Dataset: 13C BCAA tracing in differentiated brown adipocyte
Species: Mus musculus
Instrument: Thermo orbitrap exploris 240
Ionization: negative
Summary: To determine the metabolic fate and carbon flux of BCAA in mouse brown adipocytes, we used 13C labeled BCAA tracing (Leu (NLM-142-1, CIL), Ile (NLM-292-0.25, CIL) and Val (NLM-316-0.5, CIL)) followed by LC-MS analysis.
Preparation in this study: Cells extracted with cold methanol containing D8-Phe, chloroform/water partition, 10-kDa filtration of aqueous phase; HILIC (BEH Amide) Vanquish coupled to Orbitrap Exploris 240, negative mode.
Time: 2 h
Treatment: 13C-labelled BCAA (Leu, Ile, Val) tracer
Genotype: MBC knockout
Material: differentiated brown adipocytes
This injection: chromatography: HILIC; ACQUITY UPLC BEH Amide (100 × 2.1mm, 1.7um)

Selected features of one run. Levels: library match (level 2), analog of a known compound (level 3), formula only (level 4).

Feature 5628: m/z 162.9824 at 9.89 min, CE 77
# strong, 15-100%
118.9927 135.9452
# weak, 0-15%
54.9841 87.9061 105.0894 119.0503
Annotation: Best structure, with high confidence: PFPrA, O=C(O)C(F)(F)C(F)(F)F (C3HF5O2, [M-H]-). Estimated probability 0.94.
Annotated peaks: 118.9927 = C2F5-
Structure candidates for C3HF5O2 [M-H]-, most likely first: PFPrA, O=C(O)C(F)(F)C(F)(F)F: 0.94 | something else: 0.06

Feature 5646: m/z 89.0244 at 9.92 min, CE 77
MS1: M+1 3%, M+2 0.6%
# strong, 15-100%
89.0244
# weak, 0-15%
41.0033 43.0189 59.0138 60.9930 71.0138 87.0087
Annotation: Ion formula C3H5O3-; adduct and structure open. Estimated probability 1.00.
Annotated peaks: 89.0244 = precursor | 71.0138 = C3H3O2- | 60.9930 = CHO3- | 59.0138 = C2H3O2- | 43.0189 = C2H3O- | 41.0033 = C2HO-

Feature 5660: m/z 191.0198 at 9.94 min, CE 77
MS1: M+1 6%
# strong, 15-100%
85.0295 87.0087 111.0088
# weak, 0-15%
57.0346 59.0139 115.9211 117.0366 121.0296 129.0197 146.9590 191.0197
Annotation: Citric acid, C6H8O7, [M-H]-, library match (level 2). SMILES O=C(O)CC(O)(CC(=O)O)C(=O)O.
Annotated peaks: 191.0197 = precursor | 129.0197 = C5H5O4- | 111.0088 = C5H3O3- | 87.0087 = C3H3O3- | 85.0295 = C4H5O2- | 59.0139 = C2H3O2- acetate or sugar cross-ring ion | 57.0346 = C3H5O-

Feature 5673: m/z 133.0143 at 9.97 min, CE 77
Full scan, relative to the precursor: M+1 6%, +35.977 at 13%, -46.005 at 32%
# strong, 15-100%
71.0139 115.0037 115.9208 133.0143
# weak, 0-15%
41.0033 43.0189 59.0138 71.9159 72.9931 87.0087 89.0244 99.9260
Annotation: Level 2: Malic acid | C4H6O5 | [M-H]- | O=C(O)CC(O)C(=O)O. Class: Organic acids and derivatives / Hydroxy acids and derivatives.
Annotated peaks: 133.0143 = precursor | 115.0037 = C4H3O4- | 89.0244 = C3H5O3- | 87.0087 = C3H3O3- | 72.9931 = C2HO3- | 71.0139 = C3H3O2- | 59.0138 = C2H3O2- acetate or sugar cross-ring ion | 43.0189 = C2H3O- | 41.0033 = C2HO-

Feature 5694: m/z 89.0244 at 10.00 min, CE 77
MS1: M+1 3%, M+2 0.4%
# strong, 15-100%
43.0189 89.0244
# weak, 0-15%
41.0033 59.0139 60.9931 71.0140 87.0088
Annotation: Ion formula C3H5O3-; adduct and structure open. Estimated probability 1.00.
Annotated peaks: 89.0244 = precursor | 71.0140 = C3H3O2- | 60.9931 = CHO3- | 59.0139 = C2H3O2- | 43.0189 = C2H3O- | 41.0033 = C2HO-

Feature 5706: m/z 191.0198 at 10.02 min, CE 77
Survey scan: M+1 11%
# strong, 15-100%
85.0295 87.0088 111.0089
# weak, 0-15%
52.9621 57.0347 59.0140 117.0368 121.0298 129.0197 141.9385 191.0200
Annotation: Level 2: Citric acid | C6H8O7 | [M-H]- | O=C(O)CC(O)(CC(=O)O)C(=O)O.
Annotated peaks: 191.0200 = precursor | 129.0197 = C5H5O4- | 111.0089 = C5H3O3- | 87.0088 = C3H3O3- | 85.0295 = C4H5O2- | 59.0140 = C2H3O2- acetate or sugar cross-ring ion | 57.0347 = C3H5O-

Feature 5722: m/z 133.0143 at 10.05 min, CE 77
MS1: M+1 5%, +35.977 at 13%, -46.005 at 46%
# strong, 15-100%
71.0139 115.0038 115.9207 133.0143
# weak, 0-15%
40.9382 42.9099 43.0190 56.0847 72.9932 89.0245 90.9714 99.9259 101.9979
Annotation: [M-H]-, C4H6O5, O=C(O)CC(O)C(=O)O, Malic acid [level 2].
Annotated peaks: 133.0143 = precursor | 115.0038 = C4H3O4- | 89.0245 = C3H5O3- | 72.9932 = C2HO3- | 71.0139 = C3H3O2- | 43.0190 = C2H3O-

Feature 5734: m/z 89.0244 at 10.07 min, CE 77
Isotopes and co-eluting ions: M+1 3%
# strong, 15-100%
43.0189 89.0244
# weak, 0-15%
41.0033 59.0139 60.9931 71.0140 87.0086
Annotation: Ion formula C3H5O3-; adduct and structure open. Estimated probability 1.00.
Annotated peaks: 89.0244 = precursor | 71.0140 = C3H3O2- | 60.9931 = CHO3- | 59.0139 = C2H3O2- | 43.0189 = C2H3O- | 41.0033 = C2HO-

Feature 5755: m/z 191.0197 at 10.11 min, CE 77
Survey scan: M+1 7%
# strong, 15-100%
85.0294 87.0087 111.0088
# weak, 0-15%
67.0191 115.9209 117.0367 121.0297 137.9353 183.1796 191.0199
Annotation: Best structure, with high confidence: Citric acid, O=C(O)CC(O)(CC(=O)O)C(=O)O (C6H8O7, [M-H]-). Likely class: Carboxylic acids and derivatives. Estimated probability 0.91.
Annotated peaks: 191.0199 = precursor | 111.0088 = C5H3O3- | 87.0087 = C3H3O3- | 85.0294 = C4H5O2- | 67.0191 = C4H3O-
Structure candidates for C6H8O7 [M-H]-, most likely first: Citric acid, O=C(O)CC(O)(CC(=O)O)C(=O)O: 0.91 | something else: 0.09

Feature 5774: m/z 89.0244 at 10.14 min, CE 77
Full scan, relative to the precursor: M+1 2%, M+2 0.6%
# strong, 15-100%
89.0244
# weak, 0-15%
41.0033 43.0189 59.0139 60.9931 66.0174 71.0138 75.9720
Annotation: Ion formula C3H5O3-; adduct and structure open. Estimated probability 1.00.
Annotated peaks: 89.0244 = precursor | 71.0138 = C3H3O2- | 60.9931 = CHO3- | 59.0139 = C2H3O2- | 43.0189 = C2H3O- | 41.0033 = C2HO-

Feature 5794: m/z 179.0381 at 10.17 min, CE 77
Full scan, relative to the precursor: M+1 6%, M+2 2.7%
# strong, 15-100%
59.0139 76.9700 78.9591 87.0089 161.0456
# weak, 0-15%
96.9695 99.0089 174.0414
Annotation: Formula only (level 4): C6H12O4S, [M-H]-.
Annotated peaks: 99.0089 = C4H3O3- | 87.0089 = C3H3O3- | 76.9700 = CHO2S- | 59.0139 = C2H3O2-

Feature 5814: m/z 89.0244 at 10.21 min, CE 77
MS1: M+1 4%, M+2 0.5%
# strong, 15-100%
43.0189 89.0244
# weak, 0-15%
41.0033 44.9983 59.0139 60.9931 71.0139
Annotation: Ion formula C3H5O3-; adduct and structure open. Estimated probability 1.00.
Annotated peaks: 89.0244 = precursor | 71.0139 = C3H3O2- | 60.9931 = CHO3- | 59.0139 = C2H3O2- | 44.9983 = CHO2- | 43.0189 = C2H3O- | 41.0033 = C2HO-
